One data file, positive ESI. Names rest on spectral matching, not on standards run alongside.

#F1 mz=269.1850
223.1792 <100> C13H23N2O+ (loss of CH2O2);
195.1857 <34> C12H23N2+ (loss of C2H2O3);
269.1863 <21> precursor;
109.0750 <21> C6H9N2+;
207.1836 <13> C13H23N2+ (loss of CH2O3);
249.1968 <10>;
267.2055 <9>;
95.0592 <8> C5H7N2+;
224.1852 <7>;
221.1997 <7>;
179.1545 <6> C11H19N2+ (loss of C3H6O3);
225.1762 <6>;
163.1105 <5> C11H15O+;
111.0827 <5>;
233.1633 <5> C14H21N2O+ (loss of 2 H2O);
250.1936 <5>;
166.1463 <5>;
194.1753 <5>;
123.9843 <5>;
175.1607 <5>;
165.1483 <5>;
196.1882 <4>;
195.1113 <4> C10H15N2O2+ (loss of C4H10O);
212.0463 <4>;
145.1595 <4> C9H21O+;
152.8900 <4>;
213.0822 <4>;
140.9860 <4>;
172.9907 <4>;
222.2019 <4>;
148.1274 <4>;
176.9357 <4>;
240.0996 <4>;
133.0738 <4>;
157.1318 <4>;
200.0568 <4>
ID: Ion formula probably C14H25N2O3+. RT = 98 s

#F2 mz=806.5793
133.0860 <100> C6H13O3+;
803.5082 <86>;
177.1112 <80> C8H17O4+;
804.5114 <64>;
806.5786 <58> precursor;
155.1788 <32> C11H23+;
199.2042 <27> C13H27O+;
243.2307 <22> C15H31O2+;
117.0898 <20> C6H13O2+;
175.0951 <19> C8H15O4+;
221.1377 <14> C10H21O5+;
287.2565 <14> C17H35O3+;
789.5498 <12> C39H81O15+ (loss of NH3);
309.1876 <10> C14H29O7+;
265.1623 <9> C12H25O6+;
161.1157 <8> C8H17O3+;
134.0905 <7>;
790.5526 <7> C38H80NO15+ (loss of CH4);
131.0712 <7> C6H11O3+;
244.2356 <6>;
178.1136 <6>;
397.2390 <6>;
353.2133 <4>;
635.3785 <4> C28H59O15+;
757.4168 <4>;
159.1003 <4> C8H15O3+;
156.1828 <4>;
791.5479 <4>;
200.2072 <4>;
201.0353 <3>;
759.4058 <3>;
113.1319 <3>;
135.1012 <3>;
441.2687 <3>;
219.1220 <3>;
371.2215 <3>
ID: Ion C39H84NO15+, likely [M+NH4]+ of C39H80O15; structure open. Likely class: Organooxygen compounds. RT = 141 s.
Structure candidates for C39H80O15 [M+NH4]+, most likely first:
CCCCCCCCCCCOCCOCCOCCOCCOCCOCCOCCOCCOCCOCCOCCOCCOCCOCCO: 46%
CCCCCCCCC(C)COCCOCCOCCOCCOCCOCCOCCOCCOCCOCCOCCOCCOCCOCCO (in silico): 3%
none of these: 51%

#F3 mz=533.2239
533.2241 <100> precursor;
365.0757 <88>;
366.0781 <14>;
367.0743 <4> C14H10F3N6O3+;
149.0982 <3>;
531.2573 <3>;
121.0726 <2>
ID: C24H28F3N8O3+ fits the precursor and fragments; [M+H]+ of C24H27F3N8O3. Structure not assigned. RT = 150 s

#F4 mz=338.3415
135.1168 <100> C10H15+;
107.0847 <92> C8H11+;
338.3381 <90> precursor;
93.0702 <74>;
321.3121 <70> C22H41O+ (loss of NH3);
111.0798 <67>;
121.1008 <65> C9H13+;
163.1478 <65> C12H19+;
149.1317 <59> C11H17+;
153.1289 <54>;
142.1220 <53> C8H16NO+;
114.0910 <53> C6H12NO+;
294.3105 <49>;
111.1156 <47> C8H15+;
184.1700 <47> C11H22NO+;
128.1075 <46> C7H14NO+;
181.1542 <42>;
109.1001 <41> C8H13+;
97.1015 <40> C7H13+;
212.2045 <40>;
179.1798 <39>;
95.0849 <38> C7H11+;
97.0631 <36>;
100.0756 <34> C5H10NO+;
150.1326 <33>;
170.1539 <33> C10H20NO+;
261.2583 <32>;
156.1358 <32>;
139.1108 <32> C9H15O+;
177.1631 <32> C13H21+;
268.2631 <30>;
296.3282 <27> C20H42N+ (loss of C2H2O);
128.1473 <26>;
167.1407 <26>;
182.1669 <25>;
69.0722 <25>
ID: [M+H]+ of C22H43NO. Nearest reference: FA 22:1 amide; the fit is partial. The chain is known only by its carbons and double bonds. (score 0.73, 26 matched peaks). RT = 215 s

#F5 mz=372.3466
283.2619 <100> C18H35O2+ (loss of C4H11NO);
284.2644 <18>;
111.0438 <15> C6H7O2+;
95.0594 <13>;
268.2661 <12>;
95.0865 <11> C7H11+;
162.9905 <10>;
101.0593 <10> C5H9O2+;
372.3492 <9> precursor;
316.3030 <8>;
233.0772 <8>;
144.9898 <8>;
309.2719 <7>;
129.0584 <7>;
148.0044 <7>;
119.0892 <7>;
259.1381 <6>;
130.0576 <6>;
159.9077 <6>;
164.9898 <6>;
315.1904 <6>;
229.0404 <6>;
200.1135 <6>;
272.0793 <6>;
219.0939 <6>;
238.8820 <6>;
300.0879 <6>;
171.1148 <6>;
217.0546 <6>;
268.1036 <6>;
121.0998 <6> C9H13+;
165.9922 <5>;
248.9870 <5>;
123.1184 <5>;
146.0953 <5>;
149.1286 <5>
ID: The ion is C22H46NO3+. RT = 383 s

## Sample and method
Acquired on: maXis
Sample: run type: blank; method: organic extract, maXis
Dataset: Human dataset
